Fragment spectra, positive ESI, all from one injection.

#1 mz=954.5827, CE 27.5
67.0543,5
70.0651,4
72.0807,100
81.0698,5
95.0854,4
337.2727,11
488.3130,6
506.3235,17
No confident match or formula.

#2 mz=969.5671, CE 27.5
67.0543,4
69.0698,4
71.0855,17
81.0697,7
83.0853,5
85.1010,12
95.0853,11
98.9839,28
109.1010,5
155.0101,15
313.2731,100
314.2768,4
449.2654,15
The ion is C44H91O18P2+.

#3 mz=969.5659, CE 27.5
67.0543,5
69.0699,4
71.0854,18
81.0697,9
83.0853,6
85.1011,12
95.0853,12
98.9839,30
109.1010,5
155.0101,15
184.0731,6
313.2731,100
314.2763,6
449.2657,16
The ion is C44H91O18P2+.

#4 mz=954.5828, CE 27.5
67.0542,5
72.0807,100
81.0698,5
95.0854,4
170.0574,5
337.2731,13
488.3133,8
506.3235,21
Unassigned.

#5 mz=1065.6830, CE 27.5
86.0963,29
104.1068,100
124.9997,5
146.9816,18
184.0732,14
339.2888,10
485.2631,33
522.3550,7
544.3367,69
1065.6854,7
The ion is C52H104N2NaO14P2+. Likely class: Glycerophospholipids.

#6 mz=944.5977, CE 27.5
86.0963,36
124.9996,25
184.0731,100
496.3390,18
Not annotated.

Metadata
Species named by the depositors: Triticum aestivum
Mass spectrometer: Q Exactive
Study: Reference metabolome of Triticum aestivum, several tissues, redundant spectra removed
